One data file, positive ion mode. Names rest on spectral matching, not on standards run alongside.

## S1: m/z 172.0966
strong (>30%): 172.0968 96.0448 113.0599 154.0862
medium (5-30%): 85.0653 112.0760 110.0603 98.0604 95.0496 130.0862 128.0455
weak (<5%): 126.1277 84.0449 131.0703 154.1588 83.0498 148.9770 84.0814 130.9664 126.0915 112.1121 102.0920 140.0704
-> The ion is C8H14NO3+. Confidence 0.99. RT 171 s.
Assigned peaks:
- m/z 172.0968 precursor
- m/z 154.0862 C8H12NO2+ (loss of H2O)
- m/z 131.0703 C6H11O3+ (loss of C2H3N)
- m/z 130.0862 C6H12NO2+ (loss of C2H2O)
- m/z 113.0599 C6H9O2+ (loss of C2H5NO)
- m/z 112.0760 C6H10NO+ (loss of C2H4O2)
- m/z 110.0603 C6H8NO+ (loss of C2H6O2)
- m/z 98.0604 C5H8NO+ (loss of C3H6O2)
- m/z 96.0448 C5H6NO+ (loss of C3H8O2)
- m/z 95.0496 C6H7O+ (loss of C2H7NO2)
- m/z 85.0653 C5H9O+ (loss of C3H5NO2)
- m/z 84.0449 C4H6NO+ (loss of C4H8O2)
- m/z 83.0498 C5H7O+ (loss of C3H7NO2)

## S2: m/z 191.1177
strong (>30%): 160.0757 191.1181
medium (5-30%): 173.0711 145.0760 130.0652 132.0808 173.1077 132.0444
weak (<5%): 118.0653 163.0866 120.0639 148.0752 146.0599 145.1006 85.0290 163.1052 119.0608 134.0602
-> Tentative: alline (C11H14N2O, [M+H]+), CN1CCC2(O)c3ccccc3NC12, or a close isomer. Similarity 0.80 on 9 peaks. RT 159 s.
Assigned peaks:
- m/z 191.1181 precursor
- m/z 160.0757 C10H10NO+ (loss of CH5N)
- m/z 148.0752 C9H10NO+ (loss of C2H5N)
- m/z 134.0602 C8H8NO+ (loss of C3H7N)
- m/z 132.0808 C9H10N+ (loss of C2H5NO)
- m/z 132.0444 C8H6NO+ (loss of C3H9N)
- m/z 130.0652 C9H8N+ (loss of C2H7NO)
- m/z 118.0653 C8H8N+ (loss of C3H7NO)

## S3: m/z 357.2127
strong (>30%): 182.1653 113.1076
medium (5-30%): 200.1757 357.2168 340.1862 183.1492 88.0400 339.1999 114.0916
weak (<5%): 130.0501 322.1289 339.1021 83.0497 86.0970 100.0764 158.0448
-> The ion is C16H29N4O5+. Confidence 0.93. RT 193 s.
Assigned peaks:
- m/z 357.2168 precursor
- m/z 340.1862 C16H26N3O5+ (loss of NH3)
- m/z 200.1757 C10H22N3O+
- m/z 183.1492 C10H19N2O+
- m/z 182.1653 C10H20N3+
- m/z 130.0501 C5H8NO3+
- m/z 114.0916 C6H12NO+
- m/z 113.1076 C6H13N2+
- m/z 88.0400 C3H6NO2+

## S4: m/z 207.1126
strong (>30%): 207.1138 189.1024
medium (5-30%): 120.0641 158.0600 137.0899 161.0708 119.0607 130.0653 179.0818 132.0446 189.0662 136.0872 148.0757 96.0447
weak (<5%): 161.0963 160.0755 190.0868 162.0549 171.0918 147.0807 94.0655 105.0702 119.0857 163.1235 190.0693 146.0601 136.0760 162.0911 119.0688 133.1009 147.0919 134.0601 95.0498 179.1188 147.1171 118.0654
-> The ion is C11H15N2O2+. Confidence 0.99. RT 168 s.
Assigned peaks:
- m/z 207.1138 precursor
- m/z 190.0868 C11H12NO2+ (loss of NH3)
- m/z 189.1024 C11H13N2O+ (loss of H2O)
- m/z 179.1188 C10H15N2O+ (loss of CO)
- m/z 179.0818 C9H11N2O2+ (loss of C2H4)
- m/z 171.0918 C11H11N2+ (loss of 2 H2O)
- m/z 163.1235 C10H15N2+ (loss of CO2)
- m/z 162.0911 C10H12NO+ (loss of CH3NO)
- m/z 162.0549 C9H8NO2+ (loss of C2H7N)
- m/z 161.0708 C9H9N2O+ (loss of C2H6O)
- m/z 160.0755 C10H10NO+ (loss of CH5NO)
- m/z 158.0600 C10H8NO+ (loss of CH7NO)
- m/z 148.0757 C9H10NO+ (loss of C2H5NO)
- m/z 147.0919 C9H11N2+ (loss of C2H4O2)
- m/z 147.0807 C10H11O+ (loss of CH4N2O)
- m/z 146.0601 C9H8NO+ (loss of C2H7NO)
- m/z 136.0760 C8H10NO+ (loss of C3H5NO)
- m/z 134.0601 C8H8NO+ (loss of C3H7NO)
- m/z 132.0446 C8H6NO+ (loss of C3H9NO)
- m/z 130.0653 C9H8N+ (loss of C2H7NO2)
- m/z 119.0857 C9H11+ (loss of C2H4N2O2)
- m/z 119.0607 C7H7N2+ (loss of C4H8O2)
- m/z 118.0654 C8H8N+ (loss of C3H7NO2)
- m/z 105.0702 C8H9+
- m/z 96.0447 C5H6NO+
- m/z 95.0498 C6H7O+
- m/z 94.0655 C6H8N+

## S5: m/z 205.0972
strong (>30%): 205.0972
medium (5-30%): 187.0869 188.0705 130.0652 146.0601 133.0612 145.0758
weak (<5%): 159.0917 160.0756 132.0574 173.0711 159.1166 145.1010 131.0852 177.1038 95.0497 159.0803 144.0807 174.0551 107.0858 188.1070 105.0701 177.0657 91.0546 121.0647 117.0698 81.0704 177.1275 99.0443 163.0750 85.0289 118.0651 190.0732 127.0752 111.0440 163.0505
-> The ion is C11H13N2O2+. Confidence 1.00. RT 186 s.
Assigned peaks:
- m/z 205.0972 precursor
- m/z 188.0705 C11H10NO2+ (loss of NH3)
- m/z 187.0869 C11H11N2O+ (loss of H2O)
- m/z 177.0657 C9H9N2O2+ (loss of C2H4)
- m/z 174.0551 C10H8NO2+ (loss of CH5N)
- m/z 173.0711 C10H9N2O+ (loss of CH4O)
- m/z 163.0750 C10H11O2+ (loss of CH2N2)
- m/z 163.0505 C8H7N2O2+ (loss of C3H6)
- m/z 160.0756 C10H10NO+ (loss of CH3NO)
- m/z 159.0917 C10H11N2+ (loss of CH2O2)
- m/z 146.0601 C9H8NO+ (loss of C2H5NO)
- m/z 145.0758 C9H9N2+ (loss of C2H4O2)
- m/z 144.0807 C10H10N+ (loss of CH3NO2)
- m/z 132.0574 C9H8O+•
- m/z 131.0852 C10H11+ (loss of CH2N2O2)
- m/z 130.0652 C9H8N+ (loss of C2H5NO2)
- m/z 127.0752 C7H11O2+ (loss of C4H2N2)
- m/z 121.0647 C8H9O+ (loss of C3H4N2O)
- m/z 118.0651 C8H8N+ (loss of C3H5NO2)
- m/z 117.0698 C9H9+ (loss of C2H4N2O2)
- m/z 111.0440 C6H7O2+ (loss of C5H6N2)
- m/z 107.0858 C8H11+ (loss of C3H2N2O2)
- m/z 105.0701 C8H9+
- m/z 99.0443 C5H7O2+
- m/z 95.0497 C6H7O+
- m/z 91.0546 C7H7+
- m/z 85.0289 C4H5O2+
- m/z 81.0704 C6H9+

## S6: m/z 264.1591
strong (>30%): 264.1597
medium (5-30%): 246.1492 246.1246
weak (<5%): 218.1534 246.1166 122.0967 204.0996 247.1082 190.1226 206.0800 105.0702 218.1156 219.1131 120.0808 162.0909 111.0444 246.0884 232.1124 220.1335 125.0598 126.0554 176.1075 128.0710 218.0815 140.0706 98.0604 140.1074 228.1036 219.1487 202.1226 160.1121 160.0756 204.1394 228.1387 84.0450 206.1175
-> The ion is C15H22NO3+. Confidence 0.99. RT 183 s.
Assigned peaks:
- m/z 264.1597 precursor
- m/z 246.1492 C15H20NO2+ (loss of H2O)
- m/z 246.1246 C15H18O3+•
- m/z 228.1387 C15H18NO+ (loss of 2 H2O)
- m/z 220.1335 C13H18NO2+ (loss of C2H4O)
- m/z 218.1534 C14H20NO+ (loss of CH2O2)
- m/z 206.1175 C12H16NO2+ (loss of C3H6O)
- m/z 202.1226 C13H16NO+ (loss of C2H6O2)
- m/z 190.1226 C12H16NO+ (loss of C3H6O2)
- m/z 176.1075 C11H14NO+ (loss of C4H8O2)
- m/z 162.0909 C10H12NO+
- m/z 160.1121 C11H14N+
- m/z 160.0756 C10H10NO+
- m/z 140.1074 C8H14NO+
- m/z 140.0706 C7H10NO2+
- m/z 128.0710 C6H10NO2+
- m/z 126.0554 C6H8NO2+
- m/z 125.0598 C7H9O2+
- m/z 122.0967 C8H12N+
- m/z 120.0808 C8H10N+
- m/z 111.0444 C6H7O2+
- m/z 105.0702 C8H9+
- m/z 98.0604 C5H8NO+
- m/z 84.0450 C4H6NO+

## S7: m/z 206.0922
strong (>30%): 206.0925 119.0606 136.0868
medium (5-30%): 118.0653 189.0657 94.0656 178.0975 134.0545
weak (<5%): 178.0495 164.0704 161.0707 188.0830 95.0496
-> The ion is C10H12N3O2+. Confidence 0.99. RT 185 s.
Assigned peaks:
- m/z 206.0925 precursor
- m/z 189.0657 C10H9N2O2+ (loss of NH3)
- m/z 178.0975 C9H12N3O+ (loss of CO)
- m/z 136.0868 C7H10N3+ (loss of C3H2O2)
- m/z 119.0606 C7H7N2+ (loss of C3H5NO2)
- m/z 118.0653 C8H8N+ (loss of C2H4N2O2)
- m/z 94.0656 C6H8N+

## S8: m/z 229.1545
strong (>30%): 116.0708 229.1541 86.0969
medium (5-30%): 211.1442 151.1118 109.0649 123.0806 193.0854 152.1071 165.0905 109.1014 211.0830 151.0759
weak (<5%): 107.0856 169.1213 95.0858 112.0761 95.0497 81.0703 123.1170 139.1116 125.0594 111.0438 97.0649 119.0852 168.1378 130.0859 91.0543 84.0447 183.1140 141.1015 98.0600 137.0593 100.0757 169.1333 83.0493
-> Likely formula C11H20N2O3 ([M+H]+, ion C11H21N2O3+). Class: Carboxylic acids and derivatives. Confidence 0.93. RT 182 s.
Assigned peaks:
- m/z 229.1541 precursor
- m/z 211.1442 C11H19N2O2+ (loss of H2O)
- m/z 165.0905 C10H13O2+ (loss of CH8N2O)
- m/z 152.1071 C9H14NO+ (loss of C2H7NO2)
- m/z 151.1118 C10H15O+ (loss of CH6N2O2)
- m/z 151.0759 C9H11O2+ (loss of C2H10N2O)
- m/z 139.1116 C9H15O+ (loss of C2H6N2O2)
- m/z 125.0594 C7H9O2+
- m/z 123.1170 C9H15+
- m/z 116.0708 C5H10NO2+
- m/z 112.0761 C6H10NO+
- m/z 111.0438 C6H7O2+
- m/z 109.1014 C8H13+
- m/z 109.0649 C7H9O+
- m/z 107.0856 C8H11+
- m/z 95.0858 C7H11+
- m/z 95.0497 C6H7O+
- m/z 86.0969 C5H12N+
- m/z 81.0703 C6H9+
Possible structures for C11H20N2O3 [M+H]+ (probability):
- Leucylproline, CC(C)CC(N)C(=O)N1CCCC1C(=O)O, p=0.07
- H-Ile-Pro-OH, CCC(C)C(N)C(=O)N1CCCC1C(=O)O, p=0.03
- something else, p=0.90

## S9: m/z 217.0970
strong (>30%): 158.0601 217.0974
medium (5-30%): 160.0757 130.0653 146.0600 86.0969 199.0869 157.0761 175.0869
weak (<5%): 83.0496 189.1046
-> The ion is C12H13N2O2+. Confidence 1.00. RT 190 s.
Assigned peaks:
- m/z 217.0974 precursor
- m/z 199.0869 C12H11N2O+ (loss of H2O)
- m/z 175.0869 C10H11N2O+ (loss of C2H2O)
- m/z 160.0757 C10H10NO+ (loss of C2H3NO)
- m/z 158.0601 C10H8NO+ (loss of C2H5NO)
- m/z 157.0761 C10H9N2+ (loss of C2H4O2)
- m/z 146.0600 C9H8NO+ (loss of C3H5NO)
- m/z 130.0653 C9H8N+ (loss of C3H5NO2)

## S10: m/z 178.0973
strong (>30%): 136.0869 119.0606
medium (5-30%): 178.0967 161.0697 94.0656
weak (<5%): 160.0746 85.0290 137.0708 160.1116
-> The ion is C9H12N3O+. Confidence 1.00. RT 154 s.
Assigned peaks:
- m/z 178.0967 precursor
- m/z 136.0869 C7H10N3+ (loss of C2H2O)
- m/z 119.0606 C7H7N2+ (loss of C2H5NO)
- m/z 94.0656 C6H8N+ (loss of C3H4N2O)

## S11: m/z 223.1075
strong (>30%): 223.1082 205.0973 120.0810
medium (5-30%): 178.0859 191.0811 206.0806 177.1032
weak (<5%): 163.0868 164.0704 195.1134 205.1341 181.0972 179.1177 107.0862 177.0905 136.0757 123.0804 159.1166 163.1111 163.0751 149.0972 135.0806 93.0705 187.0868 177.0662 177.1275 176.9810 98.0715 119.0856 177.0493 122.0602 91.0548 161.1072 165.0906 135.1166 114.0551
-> Likely formula C11H14N2O3 ([M+H]+, ion C11H15N2O3+). Confidence 0.71. RT 167 s.
Assigned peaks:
- m/z 223.1082 precursor
- m/z 206.0806 C11H12NO3+ (loss of NH3)
- m/z 205.0973 C11H13N2O2+ (loss of H2O)
- m/z 195.1134 C10H15N2O2+ (loss of CO)
- m/z 191.0811 C10H11N2O2+ (loss of CH4O)
- m/z 187.0868 C11H11N2O+ (loss of 2 H2O)
- m/z 181.0972 C9H13N2O2+ (loss of C2H2O)
- m/z 179.1177 C10H15N2O+ (loss of CO2)
- m/z 178.0859 C10H12NO2+ (loss of CH3NO)
- m/z 177.1032 C10H13N2O+ (loss of CH2O2)
- m/z 177.0662 C9H9N2O2+ (loss of C2H6O)
- m/z 165.0906 C10H13O2+ (loss of CH2N2O)
- m/z 164.0704 C9H10NO2+ (loss of C2H5NO)
- m/z 163.0868 C9H11N2O+ (loss of C2H4O2)
- m/z 163.0751 C10H11O2+ (loss of CH4N2O)
- m/z 136.0757 C8H10NO+ (loss of C3H5NO2)
- m/z 135.1166 C10H15+ (loss of CN2O3)
- m/z 122.0602 C7H8NO+
- m/z 120.0810 C8H10N+
- m/z 119.0856 C9H11+
- m/z 114.0551 C5H8NO2+
- m/z 107.0862 C8H11+
- m/z 93.0705 C7H9+
- m/z 91.0548 C7H7+

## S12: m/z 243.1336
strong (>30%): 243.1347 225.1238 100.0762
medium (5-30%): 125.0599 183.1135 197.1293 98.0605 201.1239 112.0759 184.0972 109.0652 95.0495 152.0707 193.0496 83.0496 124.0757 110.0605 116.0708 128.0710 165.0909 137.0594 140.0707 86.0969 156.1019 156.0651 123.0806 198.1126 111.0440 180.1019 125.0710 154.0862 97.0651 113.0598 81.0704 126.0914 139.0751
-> Likely formula C11H18N2O4 ([M+H]+, ion C11H19N2O4+). Confidence 0.84. RT 153 s.
Assigned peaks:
- m/z 243.1347 precursor
- m/z 225.1238 C11H17N2O3+ (loss of H2O)
- m/z 201.1239 C9H17N2O3+ (loss of C2H2O)
- m/z 198.1126 C10H16NO3+ (loss of CH3NO)
- m/z 197.1293 C10H17N2O2+ (loss of CH2O2)
- m/z 184.0972 C9H14NO3+ (loss of C2H5NO)
- m/z 183.1135 C9H15N2O2+ (loss of C2H4O2)
- m/z 180.1019 C10H14NO2+ (loss of CH5NO2)
- m/z 165.0909 C10H13O2+ (loss of CH6N2O2)
- m/z 156.1019 C8H14NO2+ (loss of C3H5NO2)
- m/z 156.0651 C7H10NO3+ (loss of C4H9NO)
- m/z 154.0862 C8H12NO2+ (loss of C3H7NO2)
- m/z 152.0707 C8H10NO2+ (loss of C3H9NO2)
- m/z 140.0707 C7H10NO2+
- m/z 139.0751 C8H11O2+
- m/z 137.0594 C8H9O2+
- m/z 128.0710 C6H10NO2+
- m/z 126.0914 C7H12NO+
- m/z 125.0710 C6H9N2O+
- m/z 125.0599 C7H9O2+
- m/z 124.0757 C7H10NO+
- m/z 116.0708 C5H10NO2+
- m/z 113.0598 C6H9O2+
- m/z 112.0759 C6H10NO+
- m/z 111.0440 C6H7O2+
- m/z 110.0605 C6H8NO+
- m/z 109.0652 C7H9O+
- m/z 100.0762 C5H10NO+
- m/z 98.0605 C5H8NO+
- m/z 97.0651 C6H9O+
- m/z 95.0495 C6H7O+
- m/z 86.0969 C5H12N+
- m/z 83.0496 C5H7O+
- m/z 81.0704 C6H9+

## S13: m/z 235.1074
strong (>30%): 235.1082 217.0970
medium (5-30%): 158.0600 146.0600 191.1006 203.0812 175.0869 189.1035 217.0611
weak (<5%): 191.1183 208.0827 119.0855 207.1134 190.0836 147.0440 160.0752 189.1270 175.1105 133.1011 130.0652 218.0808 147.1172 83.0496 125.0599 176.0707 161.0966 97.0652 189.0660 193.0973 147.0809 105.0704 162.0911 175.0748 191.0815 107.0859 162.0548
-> The ion is C12H15N2O3+. Confidence 1.00. RT 167 s.
Assigned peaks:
- m/z 235.1082 precursor
- m/z 218.0808 C12H12NO3+ (loss of NH3)
- m/z 217.0970 C12H13N2O2+ (loss of H2O)
- m/z 207.1134 C11H15N2O2+ (loss of CO)
- m/z 203.0812 C11H11N2O2+ (loss of CH4O)
- m/z 193.0973 C10H13N2O2+ (loss of C2H2O)
- m/z 191.1183 C11H15N2O+ (loss of CO2)
- m/z 191.0815 C10H11N2O2+ (loss of C2H4O)
- m/z 189.0660 C10H9N2O2+ (loss of C2H6O)
- m/z 176.0707 C10H10NO2+ (loss of C2H5NO)
- m/z 175.0869 C10H11N2O+ (loss of C2H4O2)
- m/z 175.0748 C11H11O2+ (loss of CH4N2O)
- m/z 162.0911 C10H12NO+ (loss of C2H3NO2)
- m/z 162.0548 C9H8NO2+ (loss of C3H7NO)
- m/z 160.0752 C10H10NO+ (loss of C2H5NO2)
- m/z 158.0600 C10H8NO+ (loss of C2H7NO2)
- m/z 147.1172 C11H15+ (loss of CN2O3)
- m/z 147.0809 C10H11O+ (loss of C2H4N2O2)
- m/z 147.0440 C9H7O2+ (loss of C3H8N2O)
- m/z 146.0600 C9H8NO+ (loss of C3H7NO2)
- m/z 130.0652 C9H8N+
- m/z 125.0599 C7H9O2+
- m/z 119.0855 C9H11+
- m/z 107.0859 C8H11+
- m/z 105.0704 C8H9+
- m/z 97.0652 C6H9O+
- m/z 83.0496 C5H7O+

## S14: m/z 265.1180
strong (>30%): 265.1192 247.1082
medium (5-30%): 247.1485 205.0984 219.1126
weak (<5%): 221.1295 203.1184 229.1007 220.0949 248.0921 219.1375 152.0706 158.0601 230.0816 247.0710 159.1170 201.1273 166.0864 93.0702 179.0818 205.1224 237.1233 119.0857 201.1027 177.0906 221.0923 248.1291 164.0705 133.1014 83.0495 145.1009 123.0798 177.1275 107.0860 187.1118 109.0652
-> The ion is C13H17N2O4+. Confidence 0.99. RT 169 s.
Assigned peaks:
- m/z 265.1192 precursor
- m/z 248.0921 C13H14NO4+ (loss of NH3)
- m/z 247.1082 C13H15N2O3+ (loss of H2O)
- m/z 237.1233 C12H17N2O3+ (loss of CO)
- m/z 230.0816 C13H12NO3+ (loss of H2O + NH3)
- m/z 221.1295 C12H17N2O2+ (loss of CO2)
- m/z 221.0923 C11H13N2O3+ (loss of C2H4O)
- m/z 219.1126 C12H15N2O2+ (loss of CH2O2)
- m/z 203.1184 C12H15N2O+ (loss of CH2O3)
- m/z 201.1027 C12H13N2O+ (loss of CH2O2 + H2O)
- m/z 179.0818 C9H11N2O2+ (loss of C4H6O2)
- m/z 177.1275 C12H17O+ (loss of CN2O3)
- m/z 177.0906 C11H13O2+ (loss of C2H4N2O2)
- m/z 166.0864 C9H12NO2+ (loss of C4H5NO2)
- m/z 164.0705 C9H10NO2+
- m/z 158.0601 C10H8NO+
- m/z 152.0706 C8H10NO2+
- m/z 119.0857 C9H11+
- m/z 109.0652 C7H9O+
- m/z 107.0860 C8H11+
- m/z 93.0702 C7H9+
- m/z 83.0495 C5H7O+

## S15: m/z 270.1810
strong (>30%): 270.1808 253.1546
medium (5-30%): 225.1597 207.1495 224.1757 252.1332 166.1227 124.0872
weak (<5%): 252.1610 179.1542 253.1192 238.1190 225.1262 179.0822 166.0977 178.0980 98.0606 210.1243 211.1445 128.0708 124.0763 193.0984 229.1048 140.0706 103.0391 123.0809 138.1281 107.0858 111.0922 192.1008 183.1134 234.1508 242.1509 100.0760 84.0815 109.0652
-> The ion is C13H24N3O3+. Confidence 0.99. RT 162 s.
Assigned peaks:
- m/z 270.1808 precursor
- m/z 253.1546 C13H21N2O3+ (loss of NH3)
- m/z 225.1597 C12H21N2O2+ (loss of CH3NO)
- m/z 224.1757 C12H22N3O+ (loss of CH2O2)
- m/z 211.1445 C11H19N2O2+ (loss of C2H5NO)
- m/z 210.1243 C10H16N3O2+ (loss of C3H8O)
- m/z 207.1495 C12H19N2O+ (loss of CH5NO2)
- m/z 179.1542 C11H19N2+ (loss of C2H5NO3)
- m/z 166.1227 C10H16NO+
- m/z 166.0977 C8H12N3O+
- m/z 124.0872 C6H10N3+
- m/z 98.0606 C5H8NO+

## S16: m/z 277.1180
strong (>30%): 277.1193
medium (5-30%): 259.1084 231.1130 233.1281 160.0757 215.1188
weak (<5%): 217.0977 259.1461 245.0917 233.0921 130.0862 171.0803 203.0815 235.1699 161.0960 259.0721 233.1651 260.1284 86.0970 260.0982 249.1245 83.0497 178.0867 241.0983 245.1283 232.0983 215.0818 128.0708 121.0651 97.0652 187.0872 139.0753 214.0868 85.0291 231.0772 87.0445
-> Likely formula C14H16N2O4 ([M+H]+, ion C14H17N2O4+). Confidence 0.91. RT 184 s.
Assigned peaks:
- m/z 277.1193 precursor
- m/z 259.1084 C14H15N2O3+ (loss of H2O)
- m/z 245.0917 C13H13N2O3+ (loss of CH4O)
- m/z 233.1281 C13H17N2O2+ (loss of CO2)
- m/z 233.0921 C12H13N2O3+ (loss of C2H4O)
- m/z 231.1130 C13H15N2O2+ (loss of CH2O2)
- m/z 231.0772 C12H11N2O3+ (loss of C2H6O)
- m/z 217.0977 C12H13N2O2+ (loss of C2H4O2)
- m/z 215.1188 C13H15N2O+ (loss of CH2O3)
- m/z 215.0818 C12H11N2O2+ (loss of C2H6O2)
- m/z 214.0868 C13H12NO2+ (loss of CH5NO2)
- m/z 203.0815 C11H11N2O2+ (loss of C3H6O2)
- m/z 187.0872 C11H11N2O+ (loss of C3H6O3)
- m/z 178.0867 C10H12NO2+ (loss of C4H5NO2)
- m/z 171.0803 C12H11O+
- m/z 160.0757 C10H10NO+
- m/z 139.0753 C8H11O2+
- m/z 130.0862 C6H12NO2+
- m/z 128.0708 C6H10NO2+
- m/z 121.0651 C8H9O+
- m/z 97.0652 C6H9O+
- m/z 87.0445 C4H7O2+
- m/z 86.0970 C5H12N+
- m/z 85.0291 C4H5O2+
- m/z 83.0497 C5H7O+

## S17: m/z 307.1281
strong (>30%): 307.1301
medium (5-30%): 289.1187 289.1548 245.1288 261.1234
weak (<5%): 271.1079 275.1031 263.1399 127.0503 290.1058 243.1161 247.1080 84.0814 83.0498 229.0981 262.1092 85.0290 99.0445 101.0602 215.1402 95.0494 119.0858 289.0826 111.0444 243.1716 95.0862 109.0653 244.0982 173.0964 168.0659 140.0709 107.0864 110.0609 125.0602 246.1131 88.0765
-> The ion is C15H19N2O5+. Confidence 1.00. RT 182 s.
Assigned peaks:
- m/z 307.1301 precursor
- m/z 289.1187 C15H17N2O4+ (loss of H2O)
- m/z 275.1031 C14H15N2O4+ (loss of CH4O)
- m/z 271.1079 C15H15N2O3+ (loss of 2 H2O)
- m/z 263.1399 C14H19N2O3+ (loss of CO2)
- m/z 261.1234 C14H17N2O3+ (loss of CH2O2)
- m/z 247.1080 C13H15N2O3+ (loss of C2H4O2)
- m/z 246.1131 C14H16NO3+ (loss of CH3NO2)
- m/z 245.1288 C14H17N2O2+ (loss of CH2O3)
- m/z 229.0981 C13H13N2O2+ (loss of C2H6O3)
- m/z 168.0659 C8H10NO3+
- m/z 140.0709 C7H10NO2+
- m/z 127.0503 C5H7N2O2+
- m/z 125.0602 C7H9O2+
- m/z 119.0858 C9H11+
- m/z 111.0444 C6H7O2+
- m/z 110.0609 C6H8NO+
- m/z 109.0653 C7H9O+
- m/z 107.0864 C8H11+
- m/z 101.0602 C5H9O2+
- m/z 99.0445 C5H7O2+
- m/z 95.0862 C7H11+
- m/z 95.0494 C6H7O+
- m/z 88.0765 C4H10NO+
- m/z 85.0290 C4H5O2+
- m/z 84.0814 C5H10N+
- m/z 83.0498 C5H7O+

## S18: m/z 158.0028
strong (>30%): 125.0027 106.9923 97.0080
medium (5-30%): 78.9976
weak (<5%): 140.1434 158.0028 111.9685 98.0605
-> Unassigned. RT 146 s.

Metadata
Source given for the study: environmental samples
Mass spectrometer: Q Exactive
Study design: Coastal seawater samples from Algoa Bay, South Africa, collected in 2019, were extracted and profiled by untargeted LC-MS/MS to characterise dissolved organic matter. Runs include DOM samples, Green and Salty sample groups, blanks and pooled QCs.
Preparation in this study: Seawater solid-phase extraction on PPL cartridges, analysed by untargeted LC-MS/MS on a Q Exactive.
Material: coastal sea water DOM
Extract: PPL solid-phase extraction
Study: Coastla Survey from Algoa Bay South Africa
